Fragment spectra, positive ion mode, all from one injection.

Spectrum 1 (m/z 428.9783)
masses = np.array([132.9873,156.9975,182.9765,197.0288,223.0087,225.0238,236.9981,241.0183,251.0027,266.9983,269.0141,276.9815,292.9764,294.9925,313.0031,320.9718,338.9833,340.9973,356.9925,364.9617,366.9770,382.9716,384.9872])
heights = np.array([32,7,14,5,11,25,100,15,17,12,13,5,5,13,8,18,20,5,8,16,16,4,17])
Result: No annotation. It comes off at 2.3 min.

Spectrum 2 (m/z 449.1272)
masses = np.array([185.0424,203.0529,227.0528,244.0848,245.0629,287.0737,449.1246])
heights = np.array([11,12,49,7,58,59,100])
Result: Likely formula C16H26O13 ([M+Na]+, ion C16H26NaO13+). Class: Organooxygen compounds. It comes off at 2.6 min.
Chance of each structure for C16H26O13 [M+Na]+: CC(=O)OCC1OC(OC2(CO)OC(CO)C(O)C2OC(C)=O)C(O)C(O)C1O: 8%; CC(=O)OC1C(OC2(CO)OC(CO)C(O)C2OC(C)=O)OC(CO)C(O)C1O: 5%; CC(=O)OCC1OC(OC2(CO)OC(CO)C(O)C2O)C(OC(C)=O)C(O)C1O: 4%; CC(=O)OCC1OC(OC2(CO)OC(CO)C(O)C2O)C(O)C(O)C1OC(C)=O: 4%; CC(=O)OCC1(OC2OC(CO)C(O)C(O)C2O)OC(CO)C(O)C1OC(C)=O: 3%; not listed: 76%
Fragment ions: m/z 185.0424 C6H10NaO5+; m/z 203.0529 C6H12NaO6+; m/z 227.0528 C8H12NaO6+; m/z 245.0629 C8H14NaO7+; m/z 287.0737 C10H16NaO8+ (C6H10O5 lost); m/z 449.1246 C16H26NaO13+ precursor

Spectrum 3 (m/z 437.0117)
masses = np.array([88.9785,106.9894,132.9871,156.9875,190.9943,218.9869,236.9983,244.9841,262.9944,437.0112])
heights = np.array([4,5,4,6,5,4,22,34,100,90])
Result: Unassigned. It comes off at 3.1 min.

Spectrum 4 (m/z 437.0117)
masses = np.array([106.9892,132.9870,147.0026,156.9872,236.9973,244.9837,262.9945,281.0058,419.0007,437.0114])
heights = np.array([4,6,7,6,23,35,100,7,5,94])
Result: Unknown. It comes off at 3.1 min.

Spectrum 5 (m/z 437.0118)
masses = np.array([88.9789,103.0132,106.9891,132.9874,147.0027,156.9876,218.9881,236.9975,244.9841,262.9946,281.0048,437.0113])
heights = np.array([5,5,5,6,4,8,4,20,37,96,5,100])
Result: Unknown. It comes off at 3.2 min.

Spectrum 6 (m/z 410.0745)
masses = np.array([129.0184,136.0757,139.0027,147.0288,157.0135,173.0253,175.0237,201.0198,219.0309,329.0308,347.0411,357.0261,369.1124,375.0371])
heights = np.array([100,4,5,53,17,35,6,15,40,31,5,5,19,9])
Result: Unknown. It comes off at 3.2 min.

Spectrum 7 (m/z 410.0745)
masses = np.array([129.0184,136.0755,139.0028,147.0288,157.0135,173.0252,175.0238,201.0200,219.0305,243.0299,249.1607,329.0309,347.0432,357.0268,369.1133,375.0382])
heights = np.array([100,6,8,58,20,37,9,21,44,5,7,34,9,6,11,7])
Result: No annotation. It comes off at 3.2 min.

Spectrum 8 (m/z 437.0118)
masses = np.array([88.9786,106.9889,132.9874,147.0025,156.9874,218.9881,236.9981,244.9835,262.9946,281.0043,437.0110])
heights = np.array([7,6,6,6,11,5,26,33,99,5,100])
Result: Not annotated. It comes off at 3.2 min.

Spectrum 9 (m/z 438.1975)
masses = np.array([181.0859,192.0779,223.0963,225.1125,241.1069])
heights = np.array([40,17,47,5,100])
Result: Likely formula C18H28O11 ([M+NH4]+, ion C18H32NO11+). It comes off at 3.3 min.
Chance of each structure for C18H28O11 [M+NH4]+: COc1cc(C(O)C(CO)OC2OC(CO)C(O)C(O)C2O)cc(OC)c1OC: 11%; COc1cc(C(O)C(O)COC2OC(CO)C(O)C(O)C2O)cc(OC)c1OC (in silico): 4%; not listed: 85%
Fragment ions: m/z 181.0859 C10H13O3+; m/z 192.0779 C11H12O3+•; m/z 223.0963 C12H15O4+; m/z 225.1125 C12H17O4+; m/z 241.1069 C12H17O5+ (C6H15NO6 lost)

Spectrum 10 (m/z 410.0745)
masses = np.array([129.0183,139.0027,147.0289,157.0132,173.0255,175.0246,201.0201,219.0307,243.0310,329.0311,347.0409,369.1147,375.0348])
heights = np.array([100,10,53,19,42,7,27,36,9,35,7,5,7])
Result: No confident match or formula. It comes off at 3.3 min.

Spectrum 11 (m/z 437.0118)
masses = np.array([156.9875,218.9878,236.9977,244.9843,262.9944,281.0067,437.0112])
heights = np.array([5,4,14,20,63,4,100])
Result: Unknown. It comes off at 3.3 min.

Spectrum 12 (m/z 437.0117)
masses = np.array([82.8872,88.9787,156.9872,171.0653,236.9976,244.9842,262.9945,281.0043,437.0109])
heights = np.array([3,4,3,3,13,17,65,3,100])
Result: Unknown. It comes off at 3.3 min.

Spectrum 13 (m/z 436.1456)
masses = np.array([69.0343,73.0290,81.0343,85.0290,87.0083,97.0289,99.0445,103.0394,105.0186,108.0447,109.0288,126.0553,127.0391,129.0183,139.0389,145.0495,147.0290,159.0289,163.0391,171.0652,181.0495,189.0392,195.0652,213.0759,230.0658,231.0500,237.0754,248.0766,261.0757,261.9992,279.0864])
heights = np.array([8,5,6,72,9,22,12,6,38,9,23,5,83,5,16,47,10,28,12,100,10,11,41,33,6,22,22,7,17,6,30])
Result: Likely formula C17H22O12 ([M+NH4]+, ion C17H26NO12+). Class: Organooxygen compounds. It comes off at 3.4 min.
Chance of each structure for C17H22O12 [M+NH4]+: COc1cc(OC2OC(COC(=O)CC(=O)O)C(O)C(O)C2O)cc(OC)c1O (in silico): 20%; not listed: 80%
Fragment ions: m/z 69.0343 C4H5O+; m/z 73.0290 C3H5O2+; m/z 81.0343 C5H5O+; m/z 85.0290 C4H5O2+; m/z 87.0083 C3H3O3+; m/z 97.0289 C5H5O2+; m/z 99.0445 C5H7O2+; m/z 103.0394 C4H7O3+; m/z 105.0186 C3H5O4+; m/z 109.0288 C6H5O2+; m/z 129.0183 C5H5O4+; m/z 139.0389 C7H7O3+; m/z 145.0495 C6H9O4+; m/z 147.0290 C5H7O5+; m/z 159.0289 C6H7O5+; m/z 163.0391 C9H7O3+; m/z 171.0652 C8H11O4+; m/z 181.0495 C9H9O4+; m/z 189.0392 C7H9O6+; m/z 195.0652 C10H11O4+; m/z 213.0759 C10H13O5+; m/z 230.0658 C9H12NO6+; m/z 231.0500 C9H11O7+; m/z 237.0754 C12H13O5+ (C5H13NO7 lost); m/z 248.0766 C9H14NO7+ (C8H12O5 lost); m/z 261.0757 C14H13O5+ (C3H13NO7 lost); m/z 279.0864 C14H15O6+ (C3H11NO6 lost)

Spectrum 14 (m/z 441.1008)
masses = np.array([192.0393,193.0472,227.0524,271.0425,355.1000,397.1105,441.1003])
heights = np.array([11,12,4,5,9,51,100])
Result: Likely formula C17H22O12 ([M+Na]+, ion C17H22NaO12+). It comes off at 3.4 min.
Chance of each structure for C17H22O12 [M+Na]+: COc1cc(O)cc(OC)c1OC1OC(COC(=O)CC(=O)O)C(O)C(O)C1O (in silico): 13%; COc1cc(OC2OC(COC(=O)CC(=O)O)C(O)C(O)C2O)cc(OC)c1O (in silico): 11%; not listed: 76%
Fragment ions: m/z 192.0393 C8H9NaO4+•; m/z 193.0472 C8H10NaO4+; m/z 227.0524 C8H12NaO6+; m/z 271.0425 C9H12NaO8+ (C8H10O4 lost); m/z 355.1000 C14H20NaO9+ (C3H2O3 lost); m/z 397.1105 C16H22NaO10+ (CO2 lost); m/z 441.1003 C17H22NaO12+ precursor

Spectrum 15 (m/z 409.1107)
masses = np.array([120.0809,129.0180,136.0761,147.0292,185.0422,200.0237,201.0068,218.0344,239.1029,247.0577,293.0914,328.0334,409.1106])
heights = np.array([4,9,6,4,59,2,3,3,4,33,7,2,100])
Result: Likely formula C17H22O10 ([M+Na]+, ion C17H22NaO10+). It comes off at 3.4 min.
Fragment ions: m/z 129.0180 C5H5O4+; m/z 147.0292 C5H7O5+; m/z 185.0422 C6H10NaO5+; m/z 247.0577 C11H12NaO5+ (C6H10O5 lost); m/z 409.1106 C17H22NaO10+ precursor

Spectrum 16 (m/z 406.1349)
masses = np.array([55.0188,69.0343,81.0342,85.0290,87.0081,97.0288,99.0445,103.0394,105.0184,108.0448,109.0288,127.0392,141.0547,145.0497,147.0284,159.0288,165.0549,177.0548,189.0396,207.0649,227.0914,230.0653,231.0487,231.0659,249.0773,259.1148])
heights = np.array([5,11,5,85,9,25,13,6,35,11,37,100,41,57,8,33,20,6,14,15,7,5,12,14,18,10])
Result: Likely formula C16H20O11 ([M+NH4]+, ion C16H24NO11+). Class: Organooxygen compounds. It comes off at 3.4 min.
Chance of each structure for C16H20O11 [M+NH4]+: COc1cc(OC2OC(COC(=O)CC(=O)O)C(O)C(O)C2O)ccc1O (in silico): 13%; not listed: 87%
Fragment ions: m/z 55.0188 C3H3O+; m/z 69.0343 C4H5O+; m/z 81.0342 C5H5O+; m/z 85.0290 C4H5O2+; m/z 87.0081 C3H3O3+; m/z 97.0288 C5H5O2+; m/z 99.0445 C5H7O2+; m/z 103.0394 C4H7O3+; m/z 105.0184 C3H5O4+; m/z 109.0288 C6H5O2+; m/z 141.0547 C7H9O3+; m/z 145.0497 C6H9O4+; m/z 147.0284 C5H7O5+; m/z 159.0288 C6H7O5+; m/z 165.0549 C9H9O3+; m/z 177.0548 C10H9O3+; m/z 189.0396 C7H9O6+; m/z 207.0649 C11H11O4+ (C5H13NO7 lost); m/z 227.0914 C11H15O5+ (C5H9NO6 lost); m/z 230.0653 C9H12NO6+ (C7H12O5 lost); m/z 231.0659 C13H11O4+ (C3H13NO7 lost); m/z 249.0773 C13H13O5+ (C3H11NO6 lost)

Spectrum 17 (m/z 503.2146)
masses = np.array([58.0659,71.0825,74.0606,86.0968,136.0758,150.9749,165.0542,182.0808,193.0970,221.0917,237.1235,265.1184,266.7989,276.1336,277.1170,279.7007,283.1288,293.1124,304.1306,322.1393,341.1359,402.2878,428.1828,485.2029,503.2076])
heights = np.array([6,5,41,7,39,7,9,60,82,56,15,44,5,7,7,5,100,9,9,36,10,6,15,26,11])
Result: Likely formula C24H30N4O8 ([M+H]+, ion C24H31N4O8+). Class: Polypeptides. It comes off at 3.5 min.
Chance of each structure for C24H30N4O8 [M+H]+: CC(O)C(NC(=O)C(Cc1ccc(O)cc1)NC(=O)CN)C(=O)NC(Cc1ccc(O)cc1)C(=O)O (in silico): 22%; not listed: 78%
Fragment ions: m/z 58.0659 C3H8N+; m/z 74.0606 C3H8NO+; m/z 86.0968 C5H12N+; m/z 136.0758 C8H10NO+; m/z 165.0542 C9H9O3+; m/z 182.0808 C9H12NO3+; m/z 193.0970 C10H13N2O2+; m/z 221.0917 C11H13N2O3+; m/z 237.1235 C12H17N2O3+; m/z 265.1184 C13H17N2O4+; m/z 276.1336 C14H18N3O3+; m/z 283.1288 C13H19N2O5+; m/z 293.1124 C14H17N2O5+; m/z 304.1306 C15H18N3O4+ (C9H13NO4 lost); m/z 322.1393 C15H20N3O5+ (C9H11NO3 lost); m/z 341.1359 C15H21N2O7+ (C9H10N2O lost); m/z 428.1828 C22H26N3O6+ (C2H5NO2 lost); m/z 485.2029 C24H29N4O7+ (H2O lost)

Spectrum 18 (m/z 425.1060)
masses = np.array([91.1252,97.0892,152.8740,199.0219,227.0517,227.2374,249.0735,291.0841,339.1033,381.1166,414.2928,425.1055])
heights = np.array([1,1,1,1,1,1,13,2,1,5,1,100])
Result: Likely formula C17H22O11 ([M+Na]+, ion C17H22NaO11+). It comes off at 3.6 min.
Fragment ions: m/z 199.0219 C6H8NaO6+; m/z 227.0517 C8H12NaO6+ (C9H10O5 lost); m/z 249.0735 C11H14NaO5+ (C6H8O6 lost); m/z 291.0841 C13H16NaO6+ (C4H6O5 lost); m/z 381.1166 C16H22NaO9+ (CO2 lost); m/z 425.1055 C17H22NaO11+ precursor

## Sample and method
Source: Ananas comosus
Mass spectrometer: Orbitrap Fusion
Study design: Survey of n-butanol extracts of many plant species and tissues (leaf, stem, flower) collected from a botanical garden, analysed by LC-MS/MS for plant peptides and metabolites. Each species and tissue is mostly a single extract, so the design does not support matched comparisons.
Material: leaf
Setting: botanical garden, adult live plants
Title: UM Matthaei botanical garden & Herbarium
Tags: Plant peptides
MassIVE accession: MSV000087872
